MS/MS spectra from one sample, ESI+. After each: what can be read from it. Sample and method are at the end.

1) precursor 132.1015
41.0375|52.59, 42.0334|5.68 C2H4N+ (loss of C4H10O2), 43.0182|10.41 C2H3O+ (loss of C4H11NO), 43.0537|50.83 C3H7+ (loss of C3H7NO2), 44.0489|100.00 C2H6N+ (loss of C4H8O2), 45.9780|18.40, 46.9865|25.95, 56.0496|5.99 C3H6N+ (loss of C3H8O2), 56.9643|5.84, 57.0557|6.73, 62.9819|54.93, 65.0390|8.53 C5H5+ (loss of CH9NO2), 70.0285|17.55 C3H4NO+ (loss of C3H10O), 70.0637|6.60
Call: Ion C6H14NO2+, likely [M+H]+ of C6H13NO2; structure open. Likely class: Carboxylic acids and derivatives. Elutes at 2.7 min.
Chance of each structure for C6H13NO2 [M+H]+: Leucine, CC(C)CC(N)C(=O)O 0.32; Isoleucine, CCC(C)C(N)C(=O)O 0.05; something else 0.63

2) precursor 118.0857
55.0531|17.74, 59.0789|2.19, 62.9216|2.60, 72.0803|100.00 C4H10N+ (loss of CH2O2), 118.0867|93.65 C5H12NO2+ precursor
Call: The ion is C5H12NO2+. Likely class: Carboxylic acids and derivatives. Elutes at 2.7 min.

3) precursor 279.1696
86.0967|100.00 C5H12N+, 103.0538|3.71, 120.0800|64.45 C8H10N+, 132.1024|2.12, 166.0860|7.31 C9H12NO2+, 233.1672|5.46, 279.1694|24.76 C15H23N2O3+ precursor
Call: Neutral formula C15H22N2O3 ([M+H]+); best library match H-Leu-Phe-OH, SMILES CC(C)CC(N)C(=O)NC(Cc1ccccc1)C(=O)O. A positional isomer or stereoisomer could give the same spectrum. Class: Carboxylic acids and derivatives. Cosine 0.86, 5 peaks. Elutes at 2.7 min.

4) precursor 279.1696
41.0376|24.35 C3H5+, 42.0333|8.06 C2H4N+, 44.0490|12.29 C2H6N+, 56.0498|8.69 C3H6N+, 69.0692|23.36 C5H9+, 77.0386|11.70 C6H5+, 86.0965|43.38 C5H12N+, 93.0700|16.21 C7H9+, 103.0542|20.15 C8H7+, 120.0294|3.31, 120.0805|100.00 C8H10N+, 121.9912|4.21, 167.0146|3.59, 203.1040|3.49
Call: [M+H]+ of C15H22N2O3: H-Ile-Phe, CCC(C)C(N)C(=O)NC(Cc1ccccc1)C(=O)O, or an isomer much like it. Likely class: Carboxylic acids and derivatives. Elutes at 2.7 min.
Chance of each structure for C15H22N2O3 [M+H]+: H-Ile-Phe, CCC(C)C(N)C(=O)NC(Cc1ccccc1)C(=O)O 0.92; something else 0.08

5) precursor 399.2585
70.0641|63.04, 86.0970|6.89 C5H12N+, 127.0861|66.16 C6H11N2O+, 155.0821|7.53 C7H11N2O2+, 195.1121|6.23 C10H15N2O2+, 229.0279|10.15, 229.1536|100.00 C11H21N2O3+, 239.1749|7.99 C13H23N2O2+, 268.1658|7.14 C13H22N3O3+, 269.1697|8.45, 286.1748|64.31 C13H24N3O4+, 318.1862|6.09, 334.6638|8.89, 355.2413|7.77
Call: Ion C19H35N4O5+, likely [M+H]+ of C19H34N4O5; structure open. Likely class: Polypeptides. Elutes at 2.7 min.
Chance of each structure for C19H34N4O5 [M+H]+: CC(C)CC(N)C(=O)NCC(=O)N1CCCC1C(=O)NC(CC(C)C)C(=O)O (in silico) 0.04; CCC(C)C(NC(=O)C1CCCN1C(=O)CNC(=O)C(N)CC(C)C)C(=O)O (in silico) 0.03; CCC(C)C(N)C(=O)NCC(=O)N1CCCC1C(=O)NC(CC(C)C)C(=O)O (in silico) 0.03; something else 0.90

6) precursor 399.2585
69.0716|3.65, 70.0655|100.00 C4H8N+, 72.0796|6.86, 84.0441|5.26 C4H6NO+, 84.0792|7.93, 86.0960|37.67 C5H12N+, 109.0756|7.09 C6H9N2+, 112.0849|4.45, 113.1081|4.00 C6H13N2+, 116.0702|5.74 C5H10NO2+, 127.0860|20.18 C6H11N2O+, 138.0916|4.51 C8H12NO+, 155.0821|4.22 C7H11N2O2+, 169.0067|4.20
Call: Ion C19H35N4O5+, likely [M+H]+ of C19H34N4O5; structure open. Likely class: Polypeptides. Elutes at 2.7 min.

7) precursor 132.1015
41.0378|46.63 C3H5+ (loss of C3H9NO2), 43.0544|43.33 C3H7+ (loss of C3H7NO2), 44.0490|78.56 C2H6N+ (loss of C4H8O2), 46.9867|21.20, 55.0170|4.46 C3H3O+ (loss of C3H11NO), 56.0486|6.84 C3H6N+ (loss of C3H8O2), 57.0322|7.88, 58.0652|5.18 C3H8N+ (loss of C3H6O2), 62.9821|23.67, 69.0692|58.74 C5H9+ (loss of CH5NO2), 86.0963|100.00 C5H12N+ (loss of CH2O2), 90.9756|12.02, 91.0539|6.01, 117.0567|4.07
Call: The ion is C6H14NO2+. Likely class: Carboxylic acids and derivatives. Possibly formed in the source. Elutes at 2.8 min.

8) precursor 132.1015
41.0377|100.00 C3H5+ (loss of C3H9NO2), 43.0535|19.45 C3H7+ (loss of C3H7NO2), 44.0490|89.60 C2H6N+ (loss of C4H8O2), 45.9788|15.05, 56.0498|18.23 C3H6N+ (loss of C3H8O2), 62.9821|43.04, 69.0689|10.86 C5H9+ (loss of CH5NO2), 86.0962|8.01 C5H12N+ (loss of CH2O2), 115.0560|4.69
Call: The ion is C6H14NO2+. Likely class: Carboxylic acids and derivatives. Possibly formed in the source. Elutes at 2.8 min.

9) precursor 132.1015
41.0381|24.02 C3H5+ (loss of C3H9NO2), 43.0538|22.67 C3H7+ (loss of C3H7NO2), 44.0490|100.00 C2H6N+ (loss of C4H8O2), 46.9866|8.28, 62.9820|9.97, 69.0692|61.62 C5H9+ (loss of CH5NO2), 86.0963|88.72 C5H12N+ (loss of CH2O2), 88.0157|3.09, 90.9780|6.23, 104.9398|2.47, 117.0529|3.79
Call: The ion is C6H14NO2+. Likely class: Carboxylic acids and derivatives. Possibly formed in the source. Elutes at 2.8 min.

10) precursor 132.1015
41.0378|100.00 C3H5+ (loss of C3H9NO2), 43.0532|18.66, 44.0491|75.39 C2H6N+ (loss of C4H8O2), 46.9870|2.03, 56.0482|15.21, 57.0584|11.51, 62.9822|31.10, 77.0359|2.78
Call: The ion is C6H14NO2+. Likely class: Carboxylic acids and derivatives. Possibly formed in the source. Elutes at 2.8 min.

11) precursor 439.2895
70.0658|2.40 C4H8N+, 86.0959|4.97 C5H12N+, 98.0600|5.01 C5H8NO+, 183.1495|9.09 C10H19N2O+, 204.1350|2.96 C8H18N3O3+, 211.0164|2.64, 211.1429|21.50, 229.1536|13.16 C11H21N2O3+, 326.2080|30.18 C16H28N3O4+, 387.1566|3.42, 401.7011|3.42, 420.9928|4.75, 435.0122|4.20, 439.2914|100.00 C22H39N4O5+ precursor
Call: Ion C22H39N4O5+, likely [M+H]+ of C22H38N4O5; structure open. Likely class: Polypeptides. Elutes at 2.8 min.
Chance of each structure for C22H38N4O5 [M+H]+: CC(C)CC(N)C(=O)N1CCCC1C(=O)N1CCCC1C(=O)NC(CC(C)C)C(=O)O 0.12; CCC(C)C(NC(=O)C1CCCN1C(=O)C1CCCN1C(=O)C(N)CC(C)C)C(=O)O (in silico) 0.07; CCC(C)C(N)C(=O)N1CCCC1C(=O)N1CCCC1C(=O)NC(C(=O)O)C(C)CC (in silico) 0.04; something else 0.77

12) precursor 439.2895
43.0546|5.04 C3H7+, 70.0650|100.00 C4H8N+, 74.0591|3.25, 86.0969|27.00 C5H12N+, 93.0701|4.52 C7H9+, 98.0597|4.97 C5H8NO+, 115.0844|2.91, 126.0558|5.16 C6H8NO2+, 140.1423|3.68, 194.1181|2.41, 218.1140|2.16, 223.0523|2.95, 229.1571|13.53 C14H19N3+•, 285.1294|3.26
Call: Ion C22H39N4O5+, likely [M+H]+ of C22H38N4O5; structure open. Likely class: Polypeptides. Elutes at 2.8 min.
Chance of each structure for C22H38N4O5 [M+H]+: CC(C)CC(N)C(=O)N1CCCC1C(=O)N1CCCC1C(=O)NC(CC(C)C)C(=O)O 0.05; CCC(C)C(N)C(=O)N1CCCC1C(=O)N1CCCC1C(=O)NC(C(=O)O)C(C)CC (in silico) 0.04; CCC(C)C(NC(=O)C1CCCN1C(=O)C1CCCN1C(=O)C(N)CC(C)C)C(=O)O (in silico) 0.04; something else 0.87

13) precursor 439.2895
86.0972|2.78 C5H12N+, 87.0553|4.74 C3H7N2O+, 126.0520|3.26, 155.0780|2.97, 183.1493|6.79 C10H19N2O+, 211.1443|19.65 C11H19N2O2+, 212.1482|3.31, 229.1536|18.80 C11H21N2O3+, 326.2077|34.01 C16H28N3O4+, 393.1166|2.35, 415.8018|1.96, 418.3503|3.26, 421.2816|2.27 C22H37N4O4+ (loss of H2O), 439.2920|100.00 C22H39N4O5+ precursor
Call: Ion C22H39N4O5+, likely [M+H]+ of C22H38N4O5; structure open. Likely class: Polypeptides. Elutes at 2.9 min.
Chance of each structure for C22H38N4O5 [M+H]+: CC(C)CC(N)C(=O)N1CCCC1C(=O)N1CCCC1C(=O)NC(CC(C)C)C(=O)O 0.09; CCC(C)C(N)C(=O)N1CCCC1C(=O)N1CCCC1C(=O)NC(CC(C)C)C(=O)O (in silico) 0.07; CCC(C)C(NC(=O)C1CCCN1C(=O)C1CCCN1C(=O)C(N)CC(C)C)C(=O)O (in silico) 0.04; CCC(C)C(N)C(=O)N1CCCC1C(=O)N1CCCC1C(=O)NC(C(=O)O)C(C)CC (in silico) 0.04; something else 0.76

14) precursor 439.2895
70.0648|70.46 C4H8N+, 86.0964|20.32 C5H12N+, 98.0598|13.21 C5H8NO+, 126.0551|25.76 C6H8NO2+, 132.1026|15.58 C6H14NO2+, 153.1130|6.93 C7H13N4+, 183.1496|57.32 C10H19N2O+, 190.0565|5.98, 211.1433|70.41 C11H19N2O2+, 229.1538|60.21 C11H21N2O3+, 308.1987|8.73, 324.1451|11.23, 326.2089|100.00, 439.2935|13.37 C22H39N4O5+ precursor
Call: Ion C22H39N4O5+, likely [M+H]+ of C22H38N4O5; structure open. Likely class: Polypeptides. Elutes at 2.9 min.
Chance of each structure for C22H38N4O5 [M+H]+: CC(C)CC(N)C(=O)N1CCCC1C(=O)N1CCCC1C(=O)NC(CC(C)C)C(=O)O 0.04; CCC(C)C(NC(=O)C1CCCN1C(=O)C1CCCN1C(=O)C(N)CC(C)C)C(=O)O (in silico) 0.04; CCC(C)C(N)C(=O)N1CCCC1C(=O)N1CCCC1C(=O)NC(C(=O)O)C(C)CC (in silico) 0.03; CCC(C)C(N)C(=O)N1CCCC1C(=O)N1CCCC1C(=O)NC(CC(C)C)C(=O)O (in silico) 0.03; something else 0.86

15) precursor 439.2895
70.0646|100.00 C4H8N+, 86.0958|21.73 C5H12N+, 98.0601|5.99 C5H8NO+, 126.0526|2.71, 142.0844|4.81, 229.1543|17.98 C11H21N2O3+
Call: Ion C22H39N4O5+, likely [M+H]+ of C22H38N4O5; structure open. Likely class: Polypeptides. Elutes at 2.9 min.
Chance of each structure for C22H38N4O5 [M+H]+: CC(C)CC(N)C(=O)N1CCCC1C(=O)N1CCCC1C(=O)NC(CC(C)C)C(=O)O 0.05; CCC(C)C(N)C(=O)N1CCCC1C(=O)N1CCCC1C(=O)NC(C(=O)O)C(C)CC (in silico) 0.04; CCC(C)C(NC(=O)C1CCCN1C(=O)C1CCCN1C(=O)C(N)CC(C)C)C(=O)O (in silico) 0.04; something else 0.87

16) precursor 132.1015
41.0376|12.55 C3H5+ (loss of C3H9NO2), 42.0332|16.76, 43.0541|37.45 C3H7+ (loss of C3H7NO2), 44.0490|100.00 C2H6N+ (loss of C4H8O2), 45.0338|5.45, 46.9869|14.23, 59.0487|5.53, 62.9817|11.38, 69.0692|29.86 C5H9+ (loss of CH5NO2), 86.0966|80.57 C5H12N+ (loss of CH2O2), 90.9773|9.29
Call: Level 3: C6H13NO2 | [M+H]+ | Leucine or isomer | CC(C)CC(N)C(=O)O. (Organic acids and derivatives / Carboxylic acids and derivatives). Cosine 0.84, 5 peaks. Co-elutes with scan 14, which gives this ion as a fragment: possibly formed in the source. Elutes at 2.9 min.

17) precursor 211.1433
43.0539|11.30 C3H7+, 44.0489|14.23 C2H6N+, 44.9901|8.07, 55.0172|24.66, 61.0280|6.62, 68.9627|8.40, 70.0649|100.00 C4H8N+, 72.0444|23.28 C3H6NO+, 81.0704|7.17, 84.9591|7.18, 95.0745|7.03, 98.0608|28.98 C5H8NO+, 110.9753|7.67, 154.0766|9.97
Call: Level 3: C11H18N2O2 | [M+H]+ | Cyclo(proline-leucine) or isomer | CC(C)CC1NC(=O)C2CCCN2C1=O. Class: Organic acids and derivatives > Carboxylic acids and derivatives. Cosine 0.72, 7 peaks. Co-elutes with scan 13, which gives this ion as a fragment: possibly formed in the source. Elutes at 2.9 min.

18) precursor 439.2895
70.0639|60.89, 86.0960|18.18 C5H12N+, 98.0599|7.86 C5H8NO+, 126.0526|5.11, 155.1510|8.66, 157.1333|5.09 C8H17N2O+, 183.1490|50.49 C10H19N2O+, 195.1112|6.77, 211.1436|35.01 C11H19N2O2+, 229.1161|6.37, 229.1536|49.78 C11H21N2O3+, 286.1396|4.60 C12H20N3O5+, 292.1635|4.63, 326.2068|100.00 C16H28N3O4+
Call: Ion C22H39N4O5+, likely [M+H]+ of C22H38N4O5; structure open. Likely class: Polypeptides. Elutes at 2.9 min.
Chance of each structure for C22H38N4O5 [M+H]+: CC(C)CC(N)C(=O)N1CCCC1C(=O)N1CCCC1C(=O)NC(CC(C)C)C(=O)O 0.04; CCC(C)C(NC(=O)C1CCCN1C(=O)C1CCCN1C(=O)C(N)CC(C)C)C(=O)O (in silico) 0.04; CCC(C)C(N)C(=O)N1CCCC1C(=O)N1CCCC1C(=O)NC(C(=O)O)C(C)CC (in silico) 0.03; CCC(C)C(N)C(=O)N1CCCC1C(=O)N1CCCC1C(=O)NC(CC(C)C)C(=O)O (in silico) 0.03; something else 0.86

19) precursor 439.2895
44.0489|2.95, 70.0644|100.00 C4H8N+, 72.0796|4.11, 84.0441|2.35, 86.0970|21.58 C5H12N+, 107.0493|2.14, 126.0557|2.83, 129.0689|3.56, 155.9701|2.80, 166.0963|3.99, 196.0731|2.62, 197.9748|3.02, 229.1567|11.04 C14H19N3+•
Call: Ion C22H39N4O5+, likely [M+H]+ of C22H38N4O5; structure open. Likely class: Polypeptides. Elutes at 2.9 min.
Chance of each structure for C22H38N4O5 [M+H]+: CC(C)CC(N)C(=O)N1CCCC1C(=O)N1CCCC1C(=O)NC(CC(C)C)C(=O)O 0.05; CCC(C)C(N)C(=O)N1CCCC1C(=O)N1CCCC1C(=O)NC(C(=O)O)C(C)CC (in silico) 0.04; CCC(C)C(NC(=O)C1CCCN1C(=O)C1CCCN1C(=O)C(N)CC(C)C)C(=O)O (in silico) 0.04; something else 0.87

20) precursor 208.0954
42.0423|4.80, 43.0169|16.77 C2H3O+, 77.0390|16.16 C6H5+ phenyl, 91.0539|10.78 C7H7+ benzyl/tropylium, 93.0696|19.71 C7H9+ (*Cc1ccccc1), 103.0540|100.00 C8H7+, 117.0028|12.70, 119.0729|16.13 C8H9N+•, 120.0809|57.13 C8H10N+ phenylalanine immonium, 120.1166|3.52
Call: [M+H]+ of N-acetylphenylalanine (C11H13NO3); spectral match. C(c1ccccc1)C(NC(C)=O)C(=O)O. (Carboxylic acids and derivatives). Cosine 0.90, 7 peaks. Elutes at 3.0 min.

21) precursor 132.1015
41.0378|36.01 C3H5+ (loss of C3H9NO2), 42.0334|16.86, 43.0538|29.39 C3H7+ (loss of C3H7NO2), 44.0490|98.54 C2H6N+ (loss of C4H8O2), 44.9921|2.50, 50.9695|10.11, 52.9475|6.66, 56.9409|5.54, 62.9820|15.84, 69.0695|34.94 C5H9+ (loss of CH5NO2), 86.0968|100.00 C5H12N+ (loss of CH2O2), 86.9522|6.21, 90.9774|5.85, 117.0557|3.04
Call: [M+H]+ of C6H13NO2. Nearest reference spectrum Leucine, CC(C)CC(N)C(=O)O; the fit is partial, so an isomer is as likely. Alternative with the same formula: Norleucine (CCCCC(N)C(=O)O). Belongs to Carboxylic acids and derivatives. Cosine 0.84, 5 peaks. Elutes at 3.1 min.

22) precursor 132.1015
41.0382|24.39 C3H5+ (loss of C3H9NO2), 43.0536|49.78 C3H7+ (loss of C3H7NO2), 44.0488|64.99 C2H6N+ (loss of C4H8O2), 55.9333|4.99, 56.0496|3.78, 56.9433|7.56, 62.9819|32.96, 69.0315|4.42, 69.0699|31.62 C5H9+ (loss of CH5NO2), 73.0636|8.26, 86.0965|100.00 C5H12N+ (loss of CH2O2), 90.9778|8.35, 102.9694|3.84
Call: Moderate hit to Leucine, CC(C)CC(N)C(=O)O; C6H13NO2 as [M+H]+. The formula is firmer than the structure. Could also be Norleucine (CCCCC(N)C(=O)O). Compound class: Organic acids and derivatives > Carboxylic acids and derivatives. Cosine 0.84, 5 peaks. Elutes at 3.1 min.

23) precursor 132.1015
41.0377|7.64 C3H5+ (loss of C3H9NO2), 42.0332|13.33, 43.0536|35.94 C3H7+ (loss of C3H7NO2), 44.0489|92.33 C2H6N+ (loss of C4H8O2), 44.9387|2.29, 46.9867|14.79, 57.0564|4.40, 62.9819|29.83, 69.0691|41.53 C5H9+ (loss of CH5NO2), 76.0400|4.83, 86.0966|100.00 C5H12N+ (loss of CH2O2), 88.0157|2.63, 90.9779|2.29, 117.0567|3.71
Call: Level 3: C6H13NO2 | [M+H]+ | Leucine or isomer | CC(C)CC(N)C(=O)O. Class: Organic acids and derivatives / Carboxylic acids and derivatives. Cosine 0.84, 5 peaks. Elutes at 3.2 min.

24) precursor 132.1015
41.0383|27.88 C3H5+ (loss of C3H9NO2), 42.0333|30.62, 43.0536|56.30 C3H7+ (loss of C3H7NO2), 44.0490|100.00 C2H6N+ (loss of C4H8O2), 46.9866|17.26, 56.0485|7.31, 57.0556|3.95, 62.9299|4.88, 62.9820|10.55, 69.0693|67.14 C5H9+ (loss of CH5NO2), 86.0969|86.28 C5H12N+ (loss of CH2O2), 88.0128|7.04, 90.9748|5.12
Call: Level 3: C6H13NO2 | [M+H]+ | Leucine or isomer | O=C(O)C(N)CC(C)C. (Organic acids and derivatives / Carboxylic acids and derivatives). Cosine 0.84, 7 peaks. Elutes at 3.2 min.

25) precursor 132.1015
41.0379|100.00 C3H5+ (loss of C3H9NO2), 42.0334|19.48 C2H4N+ (loss of C4H10O2), 44.0489|50.20 C2H6N+ (loss of C4H8O2), 46.9867|6.17, 55.9335|13.42, 62.9822|79.00, 71.9273|3.70, 90.9034|8.33
Call: Ion C6H14NO2+, likely [M+H]+ of C6H13NO2; structure open. Likely class: Carboxylic acids and derivatives. Elutes at 3.3 min.
Chance of each structure for C6H13NO2 [M+H]+: Leucine, CC(C)CC(N)C(=O)O 0.37; something else 0.63

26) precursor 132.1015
41.0377|39.38 C3H5+ (loss of C3H9NO2), 43.0539|25.56 C3H7+ (loss of C3H7NO2), 44.0490|100.00 C2H6N+ (loss of C4H8O2), 45.0338|4.24 C2H5O+ (loss of C4H9NO), 46.9866|11.34, 62.9820|19.48, 67.0531|5.11, 69.0692|43.46 C5H9+ (loss of CH5NO2), 84.9369|2.57, 86.0960|69.82 C5H12N+ (loss of CH2O2), 88.0126|7.92, 90.9770|15.49, 97.9915|5.26
Call: The ion is C6H14NO2+. Likely class: Carboxylic acids and derivatives. Possibly formed in the source. Elutes at 3.4 min.

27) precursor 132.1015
41.0377|25.29 C3H5+ (loss of C3H9NO2), 42.0333|38.70 C2H4N+ (loss of C4H10O2), 43.0541|50.83 C3H7+ (loss of C3H7NO2), 44.0491|79.20 C2H6N+ (loss of C4H8O2), 46.9866|13.76, 55.9334|8.17, 62.9299|3.75, 62.9820|49.00, 69.0691|59.96 C5H9+ (loss of CH5NO2), 84.9369|7.82, 86.0969|100.00 C5H12N+ (loss of CH2O2), 88.0131|19.48, 90.9780|16.89, 104.0103|3.35
Call: The ion is C6H14NO2+. Likely class: Carboxylic acids and derivatives. Possibly formed in the source. Elutes at 3.4 min.

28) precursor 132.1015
41.0377|100.00 C3H5+ (loss of C3H9NO2), 43.0182|11.00 C2H3O+ (loss of C4H11NO), 43.0537|45.48 C3H7+ (loss of C3H7NO2), 44.0490|61.96 C2H6N+ (loss of C4H8O2), 44.0564|13.27, 45.9781|29.27, 46.9866|5.83, 56.9414|17.86, 62.9821|35.45
Call: The ion is C6H14NO2+. Likely class: Carboxylic acids and derivatives. Possibly formed in the source. Elutes at 3.4 min.

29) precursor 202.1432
43.0536|9.01 C3H7+, 71.0483|28.15 C4H7O+, 86.0961|100.00 C5H12N+, 87.0983|3.15, 132.1020|97.71 C6H14NO2+ (loss of C4H6O), 137.0296|4.43, 156.1366|18.44, 184.1329|6.26 C10H18NO2+ (loss of H2O), 202.1447|3.85 C10H20NO3+ precursor
Call: Ion C10H20NO3+, likely [M+H]+ of C10H19NO3; structure open. Likely class: Carboxylic acids and derivatives. Elutes at 3.5 min.

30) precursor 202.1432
41.0377|31.96 C3H5+, 43.0539|100.00 C3H7+, 44.0474|28.00, 45.0523|21.11, 55.0169|11.55 C3H3O+, 60.0437|4.86 C2H6NO+, 73.0275|9.71 C3H5O2+, 86.0970|3.13, 97.0501|7.45
Call: The ion is C10H20NO3+. Likely class: Carboxylic acids and derivatives. Elutes at 3.5 min.

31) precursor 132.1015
41.0380|40.01 C3H5+ (loss of C3H9NO2), 43.0541|42.75 C3H7+ (loss of C3H7NO2), 44.0490|100.00 C2H6N+ (loss of C4H8O2), 46.9866|47.22, 56.9408|4.92, 62.9274|12.15, 62.9819|30.81, 63.0944|2.70, 69.0699|48.51 C5H9+ (loss of CH5NO2), 78.0457|11.79 C6H6+•, 86.0967|71.53 C5H12N+ (loss of CH2O2), 88.0130|36.55, 90.9771|18.57
Call: The ion is C6H14NO2+. Likely class: Carboxylic acids and derivatives. Possibly formed in the source. Elutes at 3.5 min.

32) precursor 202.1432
41.0378|80.42 C3H5+, 43.0540|100.00 C3H7+, 44.0490|45.68 C2H6N+, 60.9875|3.20, 69.0689|3.02, 86.0954|16.69 C5H12N+, 98.9757|6.02
Call: Ion C10H20NO3+, likely [M+H]+ of C10H19NO3; structure open. Likely class: Carboxylic acids and derivatives. Elutes at 3.5 min.
Chance of each structure for C10H19NO3 [M+H]+: 4-methyl-2-(2-methylpropanoylamino)pentanoic acid, CC(C)CC(NC(=O)C(C)C)C(=O)O (in silico) 0.14; something else 0.86

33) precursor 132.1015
41.0377|20.42 C3H5+ (loss of C3H9NO2), 42.0337|8.41 C2H4N+ (loss of C4H10O2), 43.0539|37.55 C3H7+ (loss of C3H7NO2), 44.0490|93.02 C2H6N+ (loss of C4H8O2), 46.9871|22.27, 56.9434|3.58, 62.9822|37.30, 69.0692|50.54 C5H9+ (loss of CH5NO2), 86.0970|100.00 C5H12N+ (loss of CH2O2), 88.0157|7.76, 90.9030|9.50, 90.9780|4.81, 92.0823|3.44
Call: Ion C6H14NO2+, likely [M+H]+ of C6H13NO2; structure open. Likely class: Carboxylic acids and derivatives. Elutes at 3.5 min.
Chance of each structure for C6H13NO2 [M+H]+: Leucine, CC(C)CC(N)C(=O)O 0.27; Isoleucine, CCC(C)C(N)C(=O)O 0.10; something else 0.63

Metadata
Organism: Penicillium atrosanguineum
MS platform: 6545 Q-TOF LC/MS
Preparation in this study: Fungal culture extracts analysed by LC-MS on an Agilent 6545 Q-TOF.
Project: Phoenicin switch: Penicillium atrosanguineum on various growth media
